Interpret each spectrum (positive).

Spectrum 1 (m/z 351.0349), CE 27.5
161.0235 | 18.3 C9H5O3+
163.0392 | 25.0 C9H7O3+
189.0184 | 36.3
191.0341 | 54.2 C10H7O4+
217.0134 | 42.3
218.0211 | 15.0 C11H6O5+•
219.0289 | 17.9 C11H7O5+
221.0446 | 15.3 C11H9O5+
245.0084 | 43.0
247.0241 | 13.1 C12H7O6+
249.0396 | 64.2 C12H9O6+
273.0031 | 42.2
300.9980 | 29.5
351.0348 | 100.0 C15H11O10+ precursor
Interpretation: The ion is C15H11O10+. Estimated probability 1.00.

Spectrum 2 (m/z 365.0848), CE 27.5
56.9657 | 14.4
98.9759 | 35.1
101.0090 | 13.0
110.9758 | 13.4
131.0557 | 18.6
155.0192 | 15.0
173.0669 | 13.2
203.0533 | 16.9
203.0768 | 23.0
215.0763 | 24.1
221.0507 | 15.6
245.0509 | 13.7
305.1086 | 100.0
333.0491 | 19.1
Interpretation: Unassigned.

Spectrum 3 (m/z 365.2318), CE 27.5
57.0345 | 17.2 C3H5O+
67.0551 | 43.4 C5H7+
79.0550 | 33.7 C6H7+
81.0706 | 44.5 C6H9+
91.0549 | 39.9 C7H7+
93.0705 | 33.5 C7H9+
105.0704 | 30.9 C8H9+
107.0860 | 23.6 C8H11+
109.1015 | 23.2 C8H13+
133.1014 | 34.5 C10H13+
151.1122 | 19.9 C10H15O+
273.1847 | 19.8 C18H25O2+ (loss of C3H8O3)
291.1957 | 19.3 C18H27O3+ (loss of C3H6O2)
365.2307 | 100.0 C21H33O5+ precursor
Interpretation: The ion is C21H33O5+. Estimated probability 1.00.

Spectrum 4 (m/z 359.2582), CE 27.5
67.0551 | 18.7 C5H7+
71.0864 | 16.0 C5H11+
79.0550 | 8.6 C6H7+
81.0706 | 13.9 C6H9+
83.0499 | 7.4 C5H7O+
93.0705 | 9.4 C7H9+
95.0497 | 9.7 C6H7O+
95.0861 | 9.1 C7H11+
97.0654 | 7.0 C6H9O+
99.0810 | 16.1 C6H11O+
123.0443 | 100.0 C7H7O2+
149.0600 | 8.9 C9H9O2+
163.0754 | 14.7 C10H11O2+
359.2581 | 37.3 C23H35O3+ precursor
Interpretation: The ion is C23H35O3+. Estimated probability 0.99.

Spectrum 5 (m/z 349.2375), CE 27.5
67.0551 | 80.3 C5H7+
69.0707 | 72.2 C5H9+
79.0550 | 83.3 C6H7+
81.0706 | 97.3 C6H9+
91.0549 | 85.3 C7H7+
93.0705 | 77.4 C7H9+
95.0862 | 65.7 C7H11+
105.0704 | 100.0 C8H9+
107.0496 | 49.5 C7H7O+
107.0861 | 44.6 C8H11+
119.0859 | 57.2 C9H11+
133.1014 | 64.6 C10H13+
275.2007 | 74.2 C18H27O2+ (loss of C3H6O2)
349.2387 | 53.0 C21H33O4+ precursor
Interpretation: The ion is C21H33O4+. Estimated probability 1.00.

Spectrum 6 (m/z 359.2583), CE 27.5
55.0552 | 9.4 C4H7+
67.0552 | 17.5 C5H7+
81.0706 | 16.6 C6H9+
93.0705 | 11.9 C7H9+
95.0862 | 13.4 C7H11+
117.0703 | 9.7 C9H9+
123.0443 | 100.0 C7H7O2+
137.0596 | 9.4 C8H9O2+
145.0648 | 16.3 C10H9O+
149.0600 | 21.3 C9H9O2+
159.0807 | 9.5 C11H11O+
163.0755 | 48.3 C10H11O2+
341.2476 | 17.3 C23H33O2+ (loss of H2O)
359.2589 | 27.4 C23H35O3+ precursor
Interpretation: The ion is C23H35O3+. Estimated probability 0.99.

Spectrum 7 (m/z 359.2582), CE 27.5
67.0551 | 21.4 C5H7+
71.0863 | 16.9 C5H11+
79.0549 | 12.6 C6H7+
81.0706 | 16.2 C6H9+
83.0497 | 7.5 C5H7O+
93.0705 | 10.1 C7H9+
95.0497 | 9.2 C6H7O+
95.0863 | 10.8 C7H11+
99.0811 | 18.8 C6H11O+
123.0444 | 100.0 C7H7O2+
149.0598 | 10.8 C9H9O2+
163.0754 | 15.4 C10H11O2+
341.2483 | 7.0 C23H33O2+ (loss of H2O)
359.2585 | 40.4 C23H35O3+ precursor
Interpretation: The ion is C23H35O3+. Estimated probability 0.99.

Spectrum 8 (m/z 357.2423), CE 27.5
55.0551 | 7.9 C4H7+
67.0551 | 18.6 C5H7+
69.0707 | 8.1 C5H9+
79.0549 | 11.3 C6H7+
81.0706 | 22.1 C6H9+
91.0549 | 13.0 C7H7+
93.0704 | 15.4 C7H9+
95.0497 | 16.0 C6H7O+
95.0861 | 19.0 C7H11+
121.1016 | 11.9 C9H13+
123.0444 | 100.0 C7H7O2+
123.0806 | 7.6 C8H11O+
163.0755 | 15.2 C10H11O2+
357.2422 | 14.5 C23H33O3+ precursor
Interpretation: The ion is C23H33O3+. Estimated probability 1.00.

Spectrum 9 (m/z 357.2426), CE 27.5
55.0551 | 12.5 C4H7+
67.0551 | 19.9 C5H7+
79.0550 | 11.1 C6H7+
81.0706 | 25.1 C6H9+
91.0549 | 10.2 C7H7+
93.0705 | 11.2 C7H9+
95.0497 | 11.9 C6H7O+
95.0861 | 18.7 C7H11+
123.0444 | 100.0 C7H7O2+
137.0598 | 11.6 C8H9O2+
149.0600 | 11.0 C9H9O2+
163.0756 | 18.0 C10H11O2+
339.2322 | 15.2 C23H31O2+ (loss of H2O)
357.2425 | 37.1 C23H33O3+ precursor
Interpretation: The ion is C23H33O3+. Estimated probability 1.00.

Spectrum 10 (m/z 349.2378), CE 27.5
67.0551 | 76.2 C5H7+
79.0550 | 91.0 C6H7+
81.0707 | 96.1 C6H9+
91.0549 | 84.8 C7H7+
93.0705 | 71.2 C7H9+
95.0861 | 51.9 C7H11+
105.0704 | 100.0 C8H9+
107.0861 | 68.5 C8H11+
119.0859 | 62.1 C9H11+
131.0859 | 47.9 C10H11+
133.1014 | 55.4 C10H13+
145.1015 | 50.6 C11H13+
275.2010 | 81.9 C18H27O2+ (loss of C3H6O2)
349.2384 | 98.5 C21H33O4+ precursor
Interpretation: The ion is C21H33O4+. Estimated probability 1.00.

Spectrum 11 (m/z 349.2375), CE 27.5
67.0551 | 62.3 C5H7+
79.0550 | 80.7 C6H7+
81.0706 | 71.6 C6H9+
91.0548 | 82.4 C7H7+
93.0705 | 74.6 C7H9+
105.0704 | 99.3 C8H9+
107.0860 | 54.2 C8H11+
119.0858 | 69.7 C9H11+
131.0858 | 47.3 C10H11+
133.1014 | 49.1 C10H13+
145.1013 | 56.7 C11H13+
159.1169 | 52.5 C12H15+
275.2007 | 72.5 C18H27O2+ (loss of C3H6O2)
349.2384 | 100.0 C21H33O4+ precursor
Interpretation: The ion is C21H33O4+. Estimated probability 1.00.

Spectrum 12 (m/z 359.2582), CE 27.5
67.0551 | 16.2 C5H7+
81.0706 | 17.3 C6H9+
93.0704 | 9.9 C7H9+
95.0862 | 12.0 C7H11+
117.0704 | 9.6 C9H9+
123.0444 | 100.0 C7H7O2+
131.0495 | 8.8 C9H7O+
135.1171 | 9.6 C10H15+
137.0597 | 9.6 C8H9O2+
145.0652 | 16.7 C10H9O+
149.0598 | 20.7 C9H9O2+
163.0756 | 42.5 C10H11O2+
341.2479 | 17.5 C23H33O2+ (loss of H2O)
359.2591 | 21.4 C23H35O3+ precursor
Interpretation: The ion is C23H35O3+. Estimated probability 0.99.

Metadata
Species named by the depositors: Toxicodendron succedaneum
Instrument: Q Exactive
Title: Reference metabolome of Toxicodendron succedaneum, several tissues, redundant spectra removed
